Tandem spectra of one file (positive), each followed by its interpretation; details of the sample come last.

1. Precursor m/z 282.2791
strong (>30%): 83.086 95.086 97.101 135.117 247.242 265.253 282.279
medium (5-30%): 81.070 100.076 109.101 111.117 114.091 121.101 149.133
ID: Ion formula C18H36NO+; adduct and structure open. Likely class: Fatty Acyls. tR 675 s.
Peak assignments: m/z 81.070 C6H9+; m/z 83.086 C6H11+; m/z 95.086 C7H11+; m/z 97.101 C7H13+; m/z 100.076 C5H10NO+; m/z 109.101 C8H13+; m/z 111.117 C8H15+; m/z 114.091 C6H12NO+; m/z 121.101 C9H13+; m/z 135.117 C10H15+; m/z 149.133 C11H17+; m/z 247.242 C18H31+ (loss of H2O + NH3); m/z 265.253 C18H33O+ (loss of NH3); m/z 282.279 C18H36NO+ precursor

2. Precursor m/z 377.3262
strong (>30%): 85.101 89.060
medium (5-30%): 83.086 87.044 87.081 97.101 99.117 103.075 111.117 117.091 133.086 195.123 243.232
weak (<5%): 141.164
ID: Ion C21H45O5+, likely [M+H]+ of C21H44O5; structure open. Likely class: Organooxygen compounds. tR 668 s.
Peak assignments: m/z 83.086 C6H11+; m/z 85.101 C6H13+; m/z 87.044 C4H7O2+; m/z 87.081 C5H11O+; m/z 97.101 C7H13+; m/z 99.117 C7H15+; m/z 103.075 C5H11O2+; m/z 111.117 C8H15+; m/z 117.091 C6H13O2+; m/z 141.164 C10H21+; m/z 195.123 C8H19O5+; m/z 243.232 C15H31O2+

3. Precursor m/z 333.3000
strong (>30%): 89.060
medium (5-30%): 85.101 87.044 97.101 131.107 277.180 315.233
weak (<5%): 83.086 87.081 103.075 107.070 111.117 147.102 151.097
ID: Ion formula C19H41O4+; adduct and structure open. Likely class: Organooxygen compounds. Possibly formed in the source. tR 669 s.
Peak assignments: m/z 85.101 C6H13+; m/z 87.044 C4H7O2+; m/z 97.101 C7H13+; m/z 131.107 C7H15O2+

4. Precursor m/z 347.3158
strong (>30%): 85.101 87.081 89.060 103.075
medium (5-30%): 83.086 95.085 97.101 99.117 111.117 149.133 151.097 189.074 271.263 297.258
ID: Ion C20H43O4+, likely [M+H]+ of C20H42O4; structure open. tR 684 s.
Peak assignments: m/z 83.086 C6H11+; m/z 85.101 C6H13+; m/z 87.081 C5H11O+; m/z 95.085 C7H11+; m/z 97.101 C7H13+; m/z 99.117 C7H15+; m/z 103.075 C5H11O2+; m/z 111.117 C8H15+; m/z 149.133 C11H17+; m/z 151.097 C6H15O4+; m/z 271.263 C17H35O2+ (loss of C3H8O2)

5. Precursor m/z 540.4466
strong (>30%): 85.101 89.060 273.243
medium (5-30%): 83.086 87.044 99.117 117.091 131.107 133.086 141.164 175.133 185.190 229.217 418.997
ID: Ion C28H62NO8+, likely [M+NH4]+ of C28H58O8; structure open. Likely class: Organooxygen compounds. tR 670 s.
Peak assignments: m/z 83.086 C6H11+; m/z 85.101 C6H13+; m/z 87.044 C4H7O2+; m/z 99.117 C7H15+; m/z 117.091 C6H13O2+; m/z 131.107 C7H15O2+; m/z 141.164 C10H21+; m/z 175.133 C9H19O3+; m/z 185.190 C12H25O+; m/z 229.217 C14H29O2+; m/z 273.243 C16H33O3+

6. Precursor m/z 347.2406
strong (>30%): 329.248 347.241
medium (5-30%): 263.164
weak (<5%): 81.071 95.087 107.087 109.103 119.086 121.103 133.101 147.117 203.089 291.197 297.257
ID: Not annotated. tR 672 s.

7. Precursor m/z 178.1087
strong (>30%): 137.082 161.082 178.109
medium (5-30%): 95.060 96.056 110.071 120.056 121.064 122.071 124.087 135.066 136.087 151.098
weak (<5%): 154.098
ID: Ion formula C8H12N5+; adduct and structure open. tR 700 s.
Peak assignments: m/z 95.060 C5H7N2+ (loss of C3H5N3); m/z 96.056 C4H6N3+ (loss of C4H6N2); m/z 110.071 C5H8N3+ (loss of C3H4N2); m/z 120.056 C6H6N3+ (loss of C2H6N2); m/z 122.071 C6H8N3+ (loss of C2H4N2); m/z 124.087 C6H10N3+ (loss of C2H2N2); m/z 135.066 C6H7N4+ (loss of C2H5N); m/z 136.087 C7H10N3+ (loss of CH2N2); m/z 137.082 C6H9N4+ (loss of C2H3N); m/z 151.098 C7H11N4+ (loss of HCN); m/z 161.082 C8H9N4+ (loss of NH3); m/z 178.109 C8H12N5+ precursor

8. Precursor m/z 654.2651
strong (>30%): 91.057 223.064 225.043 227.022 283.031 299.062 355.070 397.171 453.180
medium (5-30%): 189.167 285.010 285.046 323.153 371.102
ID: No confident match or formula. tR 701 s.

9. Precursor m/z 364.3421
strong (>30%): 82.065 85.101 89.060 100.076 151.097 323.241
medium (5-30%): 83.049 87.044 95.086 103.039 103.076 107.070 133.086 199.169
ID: Ion formula C20H46NO4+; adduct and structure open. tR 671 s.
Peak assignments: m/z 83.049 C5H7O+; m/z 85.101 C6H13+; m/z 87.044 C4H7O2+; m/z 95.086 C7H11+; m/z 103.039 C4H7O3+; m/z 103.076 C5H11O2+; m/z 107.070 C4H11O3+; m/z 151.097 C6H15O4+; m/z 199.169 C12H23O2+

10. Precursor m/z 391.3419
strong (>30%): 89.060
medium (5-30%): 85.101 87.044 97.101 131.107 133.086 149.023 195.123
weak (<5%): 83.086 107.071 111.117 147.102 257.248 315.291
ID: Ion C22H47O5+, likely [M+H]+ of C22H46O5; structure open. Likely class: Organooxygen compounds. tR 681 s.
Candidates for C22H46O5 [M+H]+, with the chance of each: CCCCCCCCCCCCOCCOCCOCC(C)OCC(C)O (in silico) 13%; CCCCCCCCCCCCOCC(C)OCC(C)OCCOCCO 11%; none of these 76%
Peak assignments: m/z 85.101 C6H13+; m/z 87.044 C4H7O2+; m/z 97.101 C7H13+; m/z 131.107 C7H15O2+; m/z 195.123 C8H19O5+; m/z 257.248 C16H33O2+

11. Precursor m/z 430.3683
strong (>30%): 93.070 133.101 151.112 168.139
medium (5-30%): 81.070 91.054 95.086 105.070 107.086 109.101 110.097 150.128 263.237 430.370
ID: Ion formula C28H48NO2+; adduct and structure open. tR 687 s.
Peak assignments: m/z 81.070 C6H9+; m/z 91.054 C7H7+; m/z 93.070 C7H9+; m/z 95.086 C7H11+; m/z 105.070 C8H9+; m/z 107.086 C8H11+; m/z 109.101 C8H13+; m/z 110.097 C7H12N+; m/z 133.101 C10H13+; m/z 150.128 C10H16N+; m/z 151.112 C10H15O+; m/z 168.139 C10H18NO+; m/z 263.237 C18H31O+; m/z 430.370 C28H48NO2+ precursor

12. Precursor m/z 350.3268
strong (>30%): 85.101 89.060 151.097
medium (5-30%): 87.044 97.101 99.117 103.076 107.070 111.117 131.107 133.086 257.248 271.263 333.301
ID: Ion C19H44NO4+, likely [M+NH4]+ of C19H40O4; structure open. Likely class: Organooxygen compounds. tR 675 s.
Candidates for C19H40O4 [M+NH4]+, with the chance of each: 2-[2-(2-tridecoxyethoxy)ethoxy]ethanol, CCCCCCCCCCCCCOCCOCCOCCO 46%; 2-[2-[2-(11-methyldodecoxy)ethoxy]ethoxy]ethanol, CC(C)CCCCCCCCCCOCCOCCOCCO 5%; CCCCCCCCCCCCOCCCOCCOCCO (in silico) 3%; none of these 46%
Peak assignments: m/z 85.101 C6H13+; m/z 87.044 C4H7O2+; m/z 97.101 C7H13+; m/z 99.117 C7H15+; m/z 103.076 C5H11O2+; m/z 107.070 C4H11O3+; m/z 111.117 C8H15+; m/z 131.107 C7H15O2+; m/z 151.097 C6H15O4+; m/z 257.248 C16H33O2+ (loss of C3H11NO2); m/z 271.263 C17H35O2+ (loss of C2H9NO2); m/z 333.301 C19H41O4+ (loss of NH3)

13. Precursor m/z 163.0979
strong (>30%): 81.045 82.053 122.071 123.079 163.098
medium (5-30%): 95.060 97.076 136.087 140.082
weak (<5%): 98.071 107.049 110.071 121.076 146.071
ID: Ion formula C8H11N4+; adduct and structure open. tR 684 s.
Peak assignments: m/z 81.045 C4H5N2+ (loss of C4H6N2); m/z 95.060 C5H7N2+ (loss of C3H4N2); m/z 97.076 C5H9N2+ (loss of C3H2N2); m/z 121.076 C7H9N2+ (loss of CH2N2); m/z 122.071 C6H8N3+ (loss of C2H3N); m/z 123.079 C6H9N3+•; m/z 136.087 C7H10N3+ (loss of HCN); m/z 146.071 C8H8N3+ (loss of NH3); m/z 163.098 C8H11N4+ precursor

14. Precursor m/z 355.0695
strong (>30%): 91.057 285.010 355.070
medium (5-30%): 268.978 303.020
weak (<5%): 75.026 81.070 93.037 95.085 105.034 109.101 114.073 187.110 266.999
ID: Unassigned. tR 698 s.

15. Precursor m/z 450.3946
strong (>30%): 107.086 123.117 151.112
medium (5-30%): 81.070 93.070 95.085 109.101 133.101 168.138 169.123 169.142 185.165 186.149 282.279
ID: Tentative composition C28H52NO3+. tR 689 s.
Peak assignments: m/z 81.070 C6H9+; m/z 93.070 C7H9+; m/z 95.085 C7H11+; m/z 107.086 C8H11+; m/z 109.101 C8H13+; m/z 123.117 C9H15+; m/z 133.101 C10H13+; m/z 151.112 C10H15O+; m/z 168.138 C10H18NO+; m/z 169.123 C10H17O2+; m/z 186.149 C10H20NO2+; m/z 282.279 C18H36NO+

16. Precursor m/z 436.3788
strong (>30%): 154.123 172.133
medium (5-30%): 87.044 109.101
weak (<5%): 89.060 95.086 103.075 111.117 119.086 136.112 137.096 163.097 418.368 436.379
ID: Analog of FA 18:1 amide of gamma-aminobutyric acid; mass difference +68.0626, +C5H8. So [M+H]+ of C27H49NO3. The link is tentative. tR 691 s.
Peak assignments: m/z 87.044 C4H7O2+; m/z 95.086 C7H11+; m/z 109.101 C8H13+; m/z 137.096 C9H13O+; m/z 154.123 C9H16NO+; m/z 172.133 C9H18NO2+; m/z 436.379 C27H50NO3+ precursor

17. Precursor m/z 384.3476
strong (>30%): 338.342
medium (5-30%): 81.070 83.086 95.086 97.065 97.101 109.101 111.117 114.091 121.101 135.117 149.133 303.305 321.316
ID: Ion C23H46NO3+, likely [M+H]+ of C23H45NO3; structure open. tR 691 s.
Candidates for C23H45NO3 [M+H]+, with the chance of each: 23-amino-23-oxotricosanoic acid, NC(=O)CCCCCCCCCCCCCCCCCCCCCC(=O)O 14%; none of these 86%
Peak assignments: m/z 81.070 C6H9+; m/z 83.086 C6H11+; m/z 95.086 C7H11+; m/z 97.065 C6H9O+; m/z 97.101 C7H13+; m/z 109.101 C8H13+; m/z 111.117 C8H15+; m/z 114.091 C6H12NO+; m/z 121.101 C9H13+; m/z 135.117 C10H15+; m/z 149.133 C11H17+; m/z 303.305 C22H39+ (loss of CH7NO3); m/z 321.316 C22H41O+ (loss of CH5NO2); m/z 338.342 C22H44NO+ (loss of CH2O2)

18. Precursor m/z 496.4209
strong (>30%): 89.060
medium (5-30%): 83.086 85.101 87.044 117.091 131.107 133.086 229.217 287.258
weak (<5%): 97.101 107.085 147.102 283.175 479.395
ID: Ion C26H58NO7+, likely [M+NH4]+ of C26H54O7; structure open. Likely class: Organooxygen compounds. tR 673 s.
Peak assignments: m/z 83.086 C6H11+; m/z 85.101 C6H13+; m/z 87.044 C4H7O2+; m/z 117.091 C6H13O2+; m/z 131.107 C7H15O2+; m/z 229.217 C14H29O2+

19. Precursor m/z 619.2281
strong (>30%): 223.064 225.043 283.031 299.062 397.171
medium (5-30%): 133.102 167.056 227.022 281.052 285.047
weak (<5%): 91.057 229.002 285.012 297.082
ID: Unassigned. tR 700 s.

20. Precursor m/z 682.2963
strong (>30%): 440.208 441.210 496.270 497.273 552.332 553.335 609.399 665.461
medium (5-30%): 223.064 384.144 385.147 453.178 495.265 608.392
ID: Unknown. tR 699 s.

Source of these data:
Source given for the study: environmental samples
Acquired on: Q Exactive
Study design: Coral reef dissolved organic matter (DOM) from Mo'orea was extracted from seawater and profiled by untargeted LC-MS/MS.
Method: Q Exactive LC-MS/MS, PPL extract
Setting: coral reef, Mo'orea
Material: seawater DOM (PPL extract)
Dataset: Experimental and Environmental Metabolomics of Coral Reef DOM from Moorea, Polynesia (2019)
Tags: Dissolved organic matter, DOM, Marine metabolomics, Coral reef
